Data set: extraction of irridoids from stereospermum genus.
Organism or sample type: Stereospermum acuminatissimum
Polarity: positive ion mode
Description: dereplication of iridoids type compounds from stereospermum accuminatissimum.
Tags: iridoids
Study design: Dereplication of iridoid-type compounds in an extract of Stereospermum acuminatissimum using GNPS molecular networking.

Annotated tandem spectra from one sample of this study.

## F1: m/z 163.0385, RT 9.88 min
(63.022 9.8) "C5H3+";(63.928 12.0);(75.044 5.1);(86.060 15.4);(89.038 43.4) "C7H5+ loss of C2H2O3";(91.054 11.2) "C7H7+ loss of C2O3";(95.051 5.4);(97.007 7.6)
(99.081 5.5);(102.997 6.1);(107.049 8.8) "C7H7O+ loss of C2O2";(109.023 5.5);(114.973 7.6);(116.967 10.7);(117.034 37.9) "C8H5O+ loss of CH2O2";(118.981 8.7)
(119.979 5.2);(121.008 7.0);(130.067 10.6);(131.069 5.2);(134.060 11.2);(135.044 100.0) "C8H7O2+ loss of CO";(140.953 11.3);(145.029 16.1) "C9H5O2+ loss of H2O"
(146.019 6.6);(158.961 5.9);(160.954 5.2);(163.039 35.3) "C9H7O3+ precursor"
Identity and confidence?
The ion is C9H7O3+.

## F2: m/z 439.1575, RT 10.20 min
(116.050 1.1);(117.034 1.1);(135.117 1.1);(145.049 2.7);(147.045 1.9);(159.078 1.6);(161.092 1.0);(186.067 10.6) "C12H10O2+•"
(187.075 8.7) "C12H11O2+";(188.081 1.3);(189.089 1.1);(196.920 1.2);(213.094 5.5);(231.101 100.0) "C14H15O3+";(232.104 16.0);(241.084 2.2)
(259.096 64.1) "C15H15O4+";(260.099 14.0);(261.102 1.7);(277.106 62.6) "C15H17O5+";(278.110 14.0);(303.040 1.4);(337.072 1.4);(349.129 1.1)
(379.150 1.1);(397.225 1.2);(421.149 1.5);(422.157 1.1)
What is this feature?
Likely formula C21H26O10 ([M+H]+, ion C21H27O10+).

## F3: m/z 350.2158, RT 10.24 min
(55.053 2.6);(85.029 8.5) "C4H5O2+";(91.056 4.4);(93.070 49.5) "C7H9+";(94.073 2.1);(95.086 34.7) "C7H11+";(97.028 3.7);(100.120 2.6)
(105.069 6.2) "C8H9+";(107.086 34.6) "C8H11+";(108.090 5.7);(115.038 2.2);(119.049 2.7);(127.038 5.3) "C6H7O3+";(135.117 100.0) "C10H15+";(136.120 6.4)
(139.114 2.2);(145.049 8.1) "C6H9O4+";(147.044 4.0);(153.127 11.1) "C10H17O+";(154.131 4.2);(163.060 3.0);(165.044 3.6);(198.097 3.8)
(199.040 2.2);(211.091 3.0);(265.144 2.6);(306.040 2.4)
Annotation?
Likely formula C16H28O7 ([M+NH4]+, ion C16H32NO7+). Likely class: Prenol lipids.
Structure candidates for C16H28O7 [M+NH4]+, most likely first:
- 5% CC(C)C1(OC2OC(CO)C(O)C(O)C2O)CC=C(CO)CC1
- 5% CC(C)=CCC(O)C(C)=CCOC1OC(CO)C(O)C(O)C1O
- 90% not listed

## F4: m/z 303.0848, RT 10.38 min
(94.043 5.4);(95.048 4.4);(100.943 4.9);(105.013 4.5);(107.048 4.5);(117.069 4.3);(125.996 4.9);(141.070 5.4) "C11H9+"
(153.068 6.8);(154.907 5.7);(163.036 5.3);(165.070 9.4) "C13H9+";(173.062 4.1);(183.081 5.3) "C13H11O+";(191.071 4.9) "C11H11O3+";(193.086 4.5)
(215.071 4.4) "C13H11O3+ loss of C3H4O3";(229.082 11.8);(238.063 18.7) "C15H10O3+•";(239.070 72.3) "C15H11O3+ loss of CH2O2 + H2O";(247.979 5.1);(257.079 17.6);(259.035 5.2);(264.012 4.2)
(267.064 12.4) "C16H11O4+ loss of 2 H2O";(285.075 100.0) "C16H13O5+ loss of H2O";(286.079 4.7);(287.081 4.6)
What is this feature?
The ion is C16H15O6+.

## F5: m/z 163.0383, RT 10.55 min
(63.022 23.7) "C5H3+";(79.053 11.6);(85.059 14.1);(89.039 69.7) "C7H5+ loss of C2H2O3";(91.042 13.5);(91.055 16.3) "C7H7+ loss of C2O3";(97.010 18.3);(102.056 8.8)
(102.931 8.0);(105.043 15.5);(116.966 7.6);(117.033 52.6) "C8H5O+ loss of CH2O2";(118.036 9.6);(119.035 8.6);(119.978 9.6);(120.079 7.8)
(121.007 9.8);(134.040 7.6);(135.044 100.0) "C8H7O2+ loss of CO";(136.047 18.7);(137.059 8.4);(139.016 13.0);(140.953 19.3);(144.022 9.8)
(146.021 8.0);(147.043 12.0);(148.076 8.0);(158.964 36.6)
Annotation?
The ion is C9H7O3+. Possibly formed in the source.

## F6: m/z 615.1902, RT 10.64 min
(87.043 2.8);(109.065 2.0);(127.075 88.3) "C7H11O2+";(128.079 9.7);(134.954 2.1);(137.059 2.8);(147.045 3.0);(153.018 4.1) "C7H5O4+"
(153.055 29.4) "C8H9O3+";(163.039 10.1) "C9H7O3+";(165.053 5.2);(167.070 3.6);(181.047 2.2);(195.029 14.4) "C9H7O5+";(196.032 3.1);(200.118 1.9)
(259.096 2.0);(295.063 2.1);(313.108 2.2);(321.097 100.0) "C16H17O7+";(322.101 21.8);(358.042 2.1);(362.084 2.2);(363.107 4.2) "C18H19O8+"
(387.083 2.0);(467.114 2.5);(483.156 2.5);(484.153 2.9)
Best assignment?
Likely formula C27H34O16 ([M+H]+, ion C27H35O16+).

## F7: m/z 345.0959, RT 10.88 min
(89.038 8.8) "C7H5+";(91.055 20.7) "C7H7+";(95.049 8.9) "C6H7O+";(107.049 4.6) "C7H7O+";(117.034 13.0) "C8H5O+";(119.049 20.4) "C8H7O+";(121.028 5.8) "C7H5O2+";(121.065 4.0)
(127.037 4.1);(135.044 18.9) "C8H7O2+";(137.058 13.4);(139.037 6.1);(145.028 16.4) "C9H5O2+";(147.044 100.0) "C9H7O2+";(147.088 4.3);(148.047 3.9)
(153.058 4.1);(163.039 92.6) "C9H7O3+";(164.043 5.0);(165.053 8.3);(168.979 3.9);(183.064 4.4);(191.075 4.5);(207.083 5.2)
(216.943 5.2);(235.074 4.2);(281.151 4.1);(300.097 4.7)
Annotation?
The ion is C18H17O7+. Likely class: Cinnamic acids and derivatives.

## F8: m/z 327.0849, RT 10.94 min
(79.054 3.1);(92.057 3.4);(101.060 3.1);(103.051 3.4);(107.049 4.8) "C7H7O+";(117.033 11.1) "C8H5O+";(119.050 16.9) "C8H7O+";(120.053 5.0)
(132.094 3.1);(135.044 19.0) "C8H7O2+";(137.058 6.3);(139.018 6.0);(145.030 4.4);(147.043 9.6) "C9H7O2+";(163.007 3.2);(163.039 100.0) "C9H7O3+"
(163.150 3.5);(164.044 5.9);(165.052 4.3);(167.014 5.4);(175.124 3.4);(186.931 4.4);(195.010 3.9);(220.144 3.7)
(267.104 3.2);(304.183 4.7);(321.182 10.7);(325.162 4.7)
What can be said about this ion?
The ion is C18H15O6+.

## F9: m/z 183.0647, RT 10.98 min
(55.017 12.6) "C3H3O+";(57.070 16.9);(65.039 12.8) "C5H5+";(79.055 43.1) "C6H7+";(81.033 32.7) "C5H5O+";(81.070 17.3) "C6H9+";(91.055 100.0) "C7H7+ loss of C2H4O4";(92.058 20.9)
(95.049 44.1) "C6H7O+ loss of C3H4O3";(97.029 18.9) "C5H5O2+ loss of C4H6O2";(105.045 50.0);(106.047 15.0);(107.050 40.9) "C7H7O+ loss of C2H4O3";(109.029 14.2) "C6H5O2+ loss of C3H6O2";(109.064 11.6) "C7H9O+ loss of C2H2O3";(111.045 12.4)
(116.966 11.4);(119.050 50.2);(120.054 13.2);(121.028 34.8) "C7H5O2+ loss of C2H6O2";(123.042 15.6);(125.060 29.5) "C7H9O2+ loss of C2H2O2";(135.045 18.1) "C8H7O2+ loss of CH4O2";(137.030 25.0)
(137.059 35.8) "C8H9O2+ loss of CH2O2";(144.022 13.2);(147.044 16.5) "C9H7O2+ loss of 2 H2O";(165.055 25.8) "C9H9O3+ loss of H2O"
Which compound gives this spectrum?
Likely formula C9H10O4 ([M+H]+, ion C9H11O4+).

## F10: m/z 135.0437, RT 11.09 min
(62.019 9.3);(63.024 12.1);(89.038 100.0) "C7H5+ loss of CH2O2";(91.055 21.9) "C7H7+ loss of CO2";(96.995 7.6);(97.010 5.2);(102.046 8.1);(105.043 23.8)
(105.070 8.6);(106.961 8.1);(107.050 18.6) "C7H7O+ loss of CO";(108.951 6.9);(109.063 7.9);(115.049 9.8);(117.033 60.9) "C8H5O+ loss of H2O";(120.958 9.3)
(121.023 8.1);(126.968 14.8);(128.921 6.2);(130.064 5.0);(131.975 5.5);(132.990 6.7);(135.043 65.5) "C8H7O2+ precursor"
Identity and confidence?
The ion is C8H7O2+.

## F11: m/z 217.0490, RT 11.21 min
(88.968 3.0);(90.948 6.1);(98.976 2.8);(103.053 2.6);(105.033 6.5) "C7H5O+";(105.070 4.0);(106.977 4.2);(108.958 8.1)
(115.055 7.4);(116.057 3.9);(121.029 3.6);(128.061 3.9);(129.995 2.8);(131.050 2.9);(132.958 8.3);(150.969 15.4)
(151.969 4.0);(155.973 7.3);(160.051 5.3);(161.059 5.1) "C10H9O2+ loss of C2O2";(168.979 5.2);(173.984 10.5);(176.027 2.8);(189.054 100.0) "C11H9O3+ loss of CO"
(190.058 18.0);(192.981 4.0);(210.989 2.6);(217.049 18.7) "C12H9O4+ precursor"
Identity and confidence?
The ion is C12H9O4+. Another ion of the same compound would help confirm this.

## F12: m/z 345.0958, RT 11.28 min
(81.070 3.9);(91.055 8.9) "C7H7+";(109.065 7.6) "C7H9O+";(117.033 8.0) "C8H5O+";(119.049 18.6) "C8H7O+";(121.065 8.8) "C8H9O+";(121.083 2.8);(127.037 2.6)
(135.044 26.4) "C8H7O2+";(137.059 14.2) "C8H9O2+";(139.040 2.5);(139.075 3.5);(145.028 9.3) "C9H5O2+";(147.045 35.9) "C9H7O2+";(148.049 3.3);(163.039 100.0) "C9H7O3+"
(164.042 9.0);(165.054 13.0) "C9H9O3+";(171.078 2.4);(180.079 2.4);(181.050 4.6) "C9H9O4+";(182.051 2.6);(183.065 3.8);(226.074 2.6)
(276.999 2.7);(297.036 2.3);(322.133 3.1);(329.110 3.5)
Annotation?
The ion is C18H17O7+. Likely class: Cinnamic acids and derivatives.

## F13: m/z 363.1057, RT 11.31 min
(81.069 1.1);(89.038 2.5) "C7H5+";(91.055 3.7);(95.049 1.0) "C6H7O+";(107.049 1.8) "C7H7O+";(109.065 1.2) "C7H9O+";(117.034 5.7) "C8H5O+";(119.049 4.4)
(121.028 1.7) "C7H5O2+";(135.044 19.8) "C8H7O2+";(136.050 1.4);(137.059 3.7) "C8H9O2+";(145.029 8.3) "C9H5O2+";(147.044 15.4) "C9H7O2+";(163.039 100.0) "C9H7O3+";(164.042 9.1)
(165.055 5.8);(183.065 6.4);(184.069 1.2);(363.107 1.3) "C18H19O8+ precursor"
Which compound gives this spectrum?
Level 3: related to the [M+H-H2O]+ ion of Chlorogenic Acid, O=C(C=Cc1ccc(O)c(O)c1)OC1CC(O)(C(=O)O)CC(O)C1O, with +C2H2 (+26.0157 Da). That gives C18H19O8+. Likely change: C2H2 more (two carbons and a double bond). Treat the relationship as a lead only.

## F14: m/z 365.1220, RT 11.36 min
(89.039 2.4);(91.054 6.5) "C7H7+";(117.033 1.0);(119.049 18.8) "C8H7O+";(120.053 2.9);(135.044 3.5);(136.047 2.2);(137.060 4.8) "C8H9O2+"
(145.029 2.9);(147.044 100.0) "C9H7O2+";(148.047 9.3);(163.039 23.4) "C9H7O3+";(164.042 6.6);(165.054 17.9) "C9H9O3+";(166.058 2.6);(183.065 6.7) "C9H11O4+"
Annotation?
Best ion formula, uncertain: C18H21O8+.

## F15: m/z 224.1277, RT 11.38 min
(91.054 36.3) "C7H7+";(93.069 14.5);(95.049 21.3) "C6H7O+";(103.054 45.6) "C8H7+";(105.034 14.5) "C7H5O+";(105.069 48.8) "C8H9+";(107.086 16.7) "C8H11+";(110.060 13.2) "C6H8NO+"
(115.055 15.2) "C9H7+";(117.071 29.9) "C9H9+";(119.086 47.8) "C9H11+";(122.059 31.1) "C7H8NO+";(128.062 31.1) "C10H8+•";(131.048 15.0);(136.076 22.8) "C8H10NO+ loss of C4H8O2";(145.064 34.6)
(145.102 56.1) "C11H13+ loss of CH5NO3";(147.081 21.1) "C10H11O+ loss of C2H7NO2";(155.060 17.2);(158.977 33.6);(164.107 14.2) "C10H14NO+ loss of C2H4O2";(171.081 23.8) "C12H11O+ loss of 2 H2O + NH3";(181.029 13.7);(189.092 86.3) "C12H13O2+ loss of H2O + NH3"
(206.117 73.5) "C12H16NO2+ loss of H2O";(207.101 77.7) "C12H15O3+ loss of NH3";(208.103 16.4);(224.128 100.0) "C12H18NO3+ precursor"
Annotation?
The ion is C12H18NO3+.

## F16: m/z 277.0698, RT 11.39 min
(91.053 11.5) "C7H7+";(97.029 12.0) "C5H5O2+";(115.054 25.9) "C9H7+";(121.028 24.9) "C7H5O2+";(122.031 8.1);(128.062 23.4) "C10H8+•";(129.070 9.8) "C10H9+";(139.053 12.6)
(145.064 10.1) "C10H9O+";(147.044 15.7) "C9H7O2+";(155.061 15.8);(157.065 14.1) "C11H9O+";(168.058 7.3);(169.064 7.8) "C12H9O+";(171.042 9.9);(175.077 15.3)
(176.076 9.1);(185.060 30.7) "C12H9O2+ loss of C2H4O4";(199.038 21.2) "C12H7O3+ loss of C2H6O3";(203.072 11.9);(213.054 23.3) "C13H9O3+ loss of CH2O2 + H2O";(214.058 11.8);(215.033 7.9);(217.050 24.0) "C12H9O4+ loss of C2H4O2"
(231.063 30.8);(241.049 32.8) "C14H9O4+ loss of 2 H2O";(259.059 100.0) "C14H11O5+ loss of H2O";(260.062 11.9)
What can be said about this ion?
Likely formula C14H12O6 ([M+H]+, ion C14H13O6+).

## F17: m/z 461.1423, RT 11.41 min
(107.049 74.6) "C7H7O+";(108.052 5.3);(137.059 4.7) "C8H9O2+";(147.044 3.5) "C9H7O2+";(163.040 4.3);(189.056 4.6) "C11H9O3+";(193.049 3.7) "C10H9O4+";(205.049 21.7) "C11H9O4+"
(206.057 9.4) "C11H10O4+•";(217.050 3.1) "C12H9O4+";(219.066 6.8) "C12H11O4+";(235.060 44.5) "C12H11O5+";(236.063 5.3);(245.080 6.1) "C14H13O4+";(259.060 6.4) "C14H11O5+";(289.068 3.6)
(311.089 6.9);(319.082 3.0) "C16H15O7+";(337.090 6.6);(341.101 24.3) "C19H17O6+";(342.107 5.2);(355.103 3.9) "C16H19O9+";(365.099 5.5);(395.111 5.0)
(425.121 7.6);(443.132 21.0) "C23H23O9+ loss of H2O";(444.137 2.9);(461.143 100.0) "C23H25O10+ precursor"
Which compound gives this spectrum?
Likely formula C23H24O10 ([M+H]+, ion C23H25O10+).

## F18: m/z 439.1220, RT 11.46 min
(121.029 5.1) "C7H5O2+";(127.039 2.6);(137.023 2.9);(147.045 2.1);(157.064 3.4);(169.065 2.1);(171.043 1.9);(185.059 15.6) "C12H9O2+"
(186.061 2.6);(189.056 4.1);(197.060 4.6) "C13H9O2+";(199.039 8.1) "C12H7O3+";(201.041 2.6);(213.055 40.0) "C13H9O3+";(214.059 3.7);(215.033 3.8)
(215.071 14.2) "C13H11O3+";(216.041 1.7);(216.074 2.1);(217.049 11.4) "C12H9O4+";(231.066 3.5);(241.049 14.2) "C14H9O4+";(242.050 2.5);(244.037 1.7)
(259.060 100.0) "C14H11O5+";(260.065 8.0);(277.070 45.7) "C14H13O6+";(278.074 9.3)
What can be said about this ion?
Likely formula C20H22O11 ([M+H]+, ion C20H23O11+).

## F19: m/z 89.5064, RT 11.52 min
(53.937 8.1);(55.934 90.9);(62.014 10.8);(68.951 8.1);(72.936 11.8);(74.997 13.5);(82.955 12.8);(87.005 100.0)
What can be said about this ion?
Not annotated.

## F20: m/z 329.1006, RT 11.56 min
(91.055 19.9) "C7H7+";(98.975 3.4);(109.067 3.5);(117.034 5.6) "C8H5O+";(119.049 38.4) "C8H7O+";(121.067 8.0);(125.061 4.2) "C7H9O2+";(126.983 3.4)
(135.045 4.1) "C8H7O2+";(145.102 5.3) "C11H13+";(147.045 100.0) "C9H7O2+";(148.047 6.9);(152.061 4.7);(155.981 3.2);(163.038 20.1) "C9H7O3+";(164.041 3.3)
(165.055 10.8) "C9H9O3+";(173.006 4.2);(173.078 4.4);(176.069 3.6);(192.963 9.2);(210.068 3.6);(234.988 4.9);(248.982 5.2)
(250.017 4.1);(251.976 5.1);(268.052 4.6);(312.995 3.6)
Annotation?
The ion is C18H17O6+. Likely class: Cinnamic acids and derivatives.

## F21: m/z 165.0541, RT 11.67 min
(55.018 1.1);(65.039 7.1) "C5H5+";(75.022 1.0);(79.055 1.3);(91.055 32.9) "C7H7+ loss of C2H2O3";(92.026 1.0);(95.048 1.9);(105.044 4.2)
(108.001 1.0);(108.053 2.2);(115.054 1.2);(118.040 2.4);(119.049 88.2) "C8H7O+ loss of CH2O2";(120.052 4.1);(121.087 1.0);(123.970 1.7)
(123.992 1.1);(124.015 1.1);(131.049 1.2);(136.048 2.2);(137.060 1.1);(140.954 1.2);(147.044 100.0) "C9H7O2+ loss of H2O";(148.047 9.3)
(158.964 1.4);(160.959 1.1)
What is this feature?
The ion is C9H9O3+. Likely class: Cinnamic acids and derivatives. Possibly formed in the source.

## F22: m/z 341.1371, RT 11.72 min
(94.041 5.2);(122.036 6.2);(128.063 5.6);(137.059 100.0) "C8H9O2+";(138.063 7.7);(161.060 17.9) "C10H9O2+";(175.075 26.3) "C11H11O2+";(187.075 11.9) "C12H11O2+"
(190.076 10.9);(191.086 11.3) "C15H11+";(199.075 15.0) "C13H11O2+";(202.077 15.1) "C16H10+•";(203.085 11.9) "C16H11+";(218.071 6.6);(219.080 12.8) "C16H11O+";(220.086 6.9)
(231.080 8.5) "C17H11O+";(235.072 5.7);(247.074 5.6);(248.080 6.0);(251.105 26.9);(263.106 7.5);(279.101 25.3) "C18H15O3+ loss of C2H6O2";(280.106 6.1)
(291.101 16.1) "C19H15O3+ loss of CH6O2";(292.109 5.9);(311.127 21.8) "C19H19O4+ loss of CH2O";(323.127 5.2) "C20H19O4+ loss of H2O"
Annotation?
The ion is C20H21O5+.
